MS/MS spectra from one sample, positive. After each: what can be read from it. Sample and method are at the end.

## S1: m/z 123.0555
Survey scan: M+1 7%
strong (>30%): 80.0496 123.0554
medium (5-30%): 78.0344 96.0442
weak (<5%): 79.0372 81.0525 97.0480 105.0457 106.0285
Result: [M+H]+ of C6H6N2O: Nicotinamide, NC(=O)c1cccnc1. Class: Pyridines and derivatives. Observed at 52 s. Collision energy 15.
Peaks:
- 78.0344 = C5H4N+ loss of CH3NO
- 80.0496 = C5H6N+ loss of HNCO
- 96.0442 = C5H6NO+ loss of HCN
- 105.0457 = C6H5N2+ loss of H2O
- 106.0285 = C6H4NO+ loss of NH3
- 123.0554 = precursor
Chance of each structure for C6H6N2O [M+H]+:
- Nicotinamide, NC(=O)c1cccnc1 (0.91)
- none of these (0.09)

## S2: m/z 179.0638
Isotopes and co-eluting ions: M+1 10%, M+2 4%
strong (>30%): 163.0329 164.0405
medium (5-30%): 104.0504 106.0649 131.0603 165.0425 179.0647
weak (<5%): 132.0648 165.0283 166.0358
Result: Ion formula probably C9H11N2S+. Observed at 149 s. Collision energy 15.
Peaks:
- 104.0504 = C7H6N+ loss of C2H5NS
- 106.0649 = C7H8N+ loss of C2H3NS
- 131.0603 = C8H7N2+ loss of CH4S
- 163.0329 = C8H7N2S+ loss of CH4
- 164.0405 = C8H8N2S+•
- 179.0647 = precursor
Chance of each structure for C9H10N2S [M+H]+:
- 6-methyl-2-methylsulfanyl-1H-benzimidazole, CSc1nc2ccc(C)cc2[nH]1 (0.10)
- none of these (0.90)

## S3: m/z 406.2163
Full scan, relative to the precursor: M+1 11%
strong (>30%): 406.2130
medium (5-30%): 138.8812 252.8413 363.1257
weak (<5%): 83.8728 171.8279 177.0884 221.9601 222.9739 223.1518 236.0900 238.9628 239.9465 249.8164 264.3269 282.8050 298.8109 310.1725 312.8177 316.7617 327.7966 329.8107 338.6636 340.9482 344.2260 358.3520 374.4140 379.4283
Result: No annotation. Observed at 278 s. Collision energy 15.

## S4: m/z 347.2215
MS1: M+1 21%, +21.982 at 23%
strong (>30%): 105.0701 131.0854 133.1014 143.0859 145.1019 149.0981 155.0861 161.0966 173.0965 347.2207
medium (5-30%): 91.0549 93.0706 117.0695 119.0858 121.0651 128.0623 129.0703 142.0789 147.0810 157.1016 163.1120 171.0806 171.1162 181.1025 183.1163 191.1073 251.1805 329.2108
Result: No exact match. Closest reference: a known compound, CC12CC(O)C(O)CC1CCC1=C2CC(=O)C2(C)CC(=O)CC12 ([M+H]+ 319.1904), shifted by +28.0313 (+C2H4). 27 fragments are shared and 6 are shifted. So [M+H]+ of C21H30O4. The link is tentative. Observed at 386 s. Collision energy 15.
Peaks:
- 91.0549 = C7H7+
- 93.0706 = C7H9+
- 105.0701 = C8H9+
- 117.0695 = C9H9+
- 119.0858 = C9H11+
- 121.0651 = C8H9O+
- 128.0623 = C10H8+•
- 129.0703 = C10H9+
- 131.0854 = C10H11+
- 133.1014 = C10H13+
- 143.0859 = C11H11+
- 145.1019 = C11H13+
- 155.0861 = C12H11+
- 157.1016 = C12H13+
- 161.0966 = C11H13O+
- 173.0965 = C12H13O+
- 181.1025 = C14H13+
- 183.1163 = C14H15+
- 191.1073 = C12H15O2+
- 251.1805 = C19H23+ loss of C2H8O4
- 329.2108 = C21H29O3+ loss of H2O
- 347.2207 = precursor

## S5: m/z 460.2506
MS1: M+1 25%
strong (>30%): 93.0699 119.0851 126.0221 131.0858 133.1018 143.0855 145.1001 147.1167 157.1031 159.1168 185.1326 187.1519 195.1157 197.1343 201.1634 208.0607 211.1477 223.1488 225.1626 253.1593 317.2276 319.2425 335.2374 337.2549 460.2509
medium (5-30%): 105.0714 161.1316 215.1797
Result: The ion is C26H38NO4S+. Another ion of the same compound would help confirm this. Observed at 411 s. Collision energy 15.
Peaks:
- 93.0699 = C7H9+
- 119.0851 = C9H11+
- 126.0221 = C2H8NO3S+
- 131.0858 = C10H11+
- 133.1018 = C10H13+
- 143.0855 = C11H11+
- 147.1167 = C11H15+
- 159.1168 = C12H15+
- 185.1326 = C14H17+
- 187.1519 = C11H23S+
- 201.1634 = C15H21+
- 208.0607 = C10H10NO4+
- 211.1477 = C16H19+
- 215.1797 = C16H23+
- 223.1488 = C17H19+
- 253.1593 = C18H21O+
- 317.2276 = C24H29+
- 319.2425 = C24H31+
- 335.2374 = C24H31O+
- 337.2549 = C24H33O+
- 460.2509 = precursor

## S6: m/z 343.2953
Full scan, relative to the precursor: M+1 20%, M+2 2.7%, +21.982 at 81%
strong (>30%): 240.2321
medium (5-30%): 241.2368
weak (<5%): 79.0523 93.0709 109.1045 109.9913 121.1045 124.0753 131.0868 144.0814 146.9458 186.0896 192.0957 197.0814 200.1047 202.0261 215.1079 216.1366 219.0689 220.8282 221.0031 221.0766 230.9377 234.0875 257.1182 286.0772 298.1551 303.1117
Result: The ion is C19H39N2O3+. Observed at 456 s. Collision energy 15.
Peaks:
- 240.2321 = C15H30NO+

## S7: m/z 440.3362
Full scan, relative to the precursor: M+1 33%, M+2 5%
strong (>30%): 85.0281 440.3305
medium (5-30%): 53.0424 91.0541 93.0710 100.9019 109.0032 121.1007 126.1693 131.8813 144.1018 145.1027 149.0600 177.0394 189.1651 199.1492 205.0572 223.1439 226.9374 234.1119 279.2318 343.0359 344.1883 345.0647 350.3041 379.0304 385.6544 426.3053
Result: Fragments are those of a acylcarnitine. Mass fits CAR 18:2;O, C25H45NO5, as [M+H]+. The places of the oxygens and of any double bond are not determined. Observed at 471 s. Collision energy 15.
Peaks:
- 85.0281 = C4H5O2+
- 91.0541 = C7H7+
- 93.0710 = C7H9+
- 121.1007 = C9H13+
- 144.1018 = C7H14NO2+
- 149.0600 = C9H9O2+
- 189.1651 = C14H21+
- 199.1492 = C15H19+
- 234.1119 = C13H16NO3+
- 279.2318 = C18H31O2+

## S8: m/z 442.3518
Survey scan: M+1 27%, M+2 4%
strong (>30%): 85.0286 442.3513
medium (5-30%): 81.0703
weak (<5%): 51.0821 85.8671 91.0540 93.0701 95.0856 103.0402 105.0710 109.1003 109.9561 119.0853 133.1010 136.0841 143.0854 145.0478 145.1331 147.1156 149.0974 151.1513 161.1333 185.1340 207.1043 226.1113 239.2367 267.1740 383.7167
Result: Lipid: CAR 18:1;O (C25H47NO5, [M+H]+). Observed at 483 s. Collision energy 15.
Peaks:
- 81.0703 = C6H9+
- 85.0286 = C4H5O2+
- 91.0540 = C7H7+
- 93.0701 = C7H9+
- 95.0856 = C7H11+
- 103.0402 = C4H7O3+
- 105.0710 = C8H9+
- 119.0853 = C9H11+
- 133.1010 = C10H13+
- 143.0854 = C11H11+
- 149.0974 = C10H13O+
- 161.1333 = C12H17+
- 239.2367 = C16H31O+
- 442.3513 = precursor

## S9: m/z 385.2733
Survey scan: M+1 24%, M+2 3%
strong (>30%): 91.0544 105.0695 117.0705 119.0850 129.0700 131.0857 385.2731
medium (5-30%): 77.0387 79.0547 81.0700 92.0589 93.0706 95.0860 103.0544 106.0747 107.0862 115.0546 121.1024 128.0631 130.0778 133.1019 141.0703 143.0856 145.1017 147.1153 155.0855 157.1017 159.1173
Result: The ion is C25H37O3+. Observed at 510 s. Collision energy 15.
Peaks:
- 77.0387 = C6H5+
- 79.0547 = C6H7+
- 81.0700 = C6H9+
- 91.0544 = C7H7+
- 93.0706 = C7H9+
- 95.0860 = C7H11+
- 103.0544 = C8H7+
- 105.0695 = C8H9+
- 107.0862 = C8H11+
- 115.0546 = C9H7+
- 117.0705 = C9H9+
- 119.0850 = C9H11+
- 121.1024 = C9H13+
- 128.0631 = C10H8+•
- 129.0700 = C10H9+
- 131.0857 = C10H11+
- 133.1019 = C10H13+
- 141.0703 = C11H9+
- 143.0856 = C11H11+
- 145.1017 = C11H13+
- 155.0855 = C12H11+
- 157.1017 = C12H13+
- 159.1173 = C12H15+
- 385.2731 = precursor

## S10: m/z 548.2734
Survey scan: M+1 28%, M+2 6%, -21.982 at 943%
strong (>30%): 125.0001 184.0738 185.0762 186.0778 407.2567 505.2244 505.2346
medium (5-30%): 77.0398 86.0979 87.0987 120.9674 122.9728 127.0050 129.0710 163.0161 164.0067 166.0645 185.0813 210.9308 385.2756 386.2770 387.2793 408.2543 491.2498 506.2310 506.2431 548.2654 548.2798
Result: The ion is C27H44NNaO7P+. Another ion of the same compound would help confirm this. Observed at 511 s. Collision energy 15.
Peaks:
- 129.0710 = C10H9+
- 166.0645 = C12H8N+
- 185.0813 = C9H13O4+
- 385.2756 = C25H37O3+
- 408.2543 = C26H34NO3+
- 505.2346 = C25H39NaO7P+ loss of C2H5N
- 506.2310 = C24H38NNaO7P+ loss of C3H6
- 548.2798 = precursor

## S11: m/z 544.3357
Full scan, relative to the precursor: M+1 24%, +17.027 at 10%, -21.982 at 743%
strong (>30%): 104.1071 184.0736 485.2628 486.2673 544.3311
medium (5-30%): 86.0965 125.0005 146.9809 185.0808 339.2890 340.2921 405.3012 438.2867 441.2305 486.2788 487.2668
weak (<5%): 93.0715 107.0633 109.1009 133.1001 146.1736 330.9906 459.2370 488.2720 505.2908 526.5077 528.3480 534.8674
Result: The ion is C26H52NNaO7P+. Observed at 541 s. Collision energy 15.
Peaks:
- 86.0965 = C5H12N+
- 104.1071 = C5H14NO+
- 185.0808 = C9H13O4+
- 405.3012 = C25H41O4+
- 485.2628 = C23H43NaO7P+ loss of C3H9N

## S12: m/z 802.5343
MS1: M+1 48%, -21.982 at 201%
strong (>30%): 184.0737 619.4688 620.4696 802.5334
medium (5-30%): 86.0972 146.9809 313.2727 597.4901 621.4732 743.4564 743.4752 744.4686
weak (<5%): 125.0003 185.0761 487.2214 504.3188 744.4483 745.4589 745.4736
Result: Ion C44H78NNaO8P+, likely [M+Na]+ of C44H78NO8P; structure open. Class: Glycerophospholipids. Observed at 752 s. Collision energy 15.
Peaks:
- 86.0972 = C5H12N+
- 597.4901 = C39H65O4+
- 744.4686 = C41H70NaO8P+•
- 802.5334 = precursor

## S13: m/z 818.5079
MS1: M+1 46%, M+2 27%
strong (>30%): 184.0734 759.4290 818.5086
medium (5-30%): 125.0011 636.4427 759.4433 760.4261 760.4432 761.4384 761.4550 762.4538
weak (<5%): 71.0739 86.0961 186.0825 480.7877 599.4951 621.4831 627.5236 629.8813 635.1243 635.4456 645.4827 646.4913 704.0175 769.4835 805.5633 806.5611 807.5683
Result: [M+K]+ of PC 36:5, C44H78NO8P. Another ion of the same compound would help confirm this. Observed at 757 s. Collision energy 15.
Peaks:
- 86.0961 = C5H12N+
- 760.4432 = C41H70KO8P+•
- 761.4384 = C40H69KNO8P+•
- 761.4550 = C41H71KO8P+ loss of C3H7N
- 818.5086 = precursor

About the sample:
Mass spectrometer: Waters SYNAPT G2-S
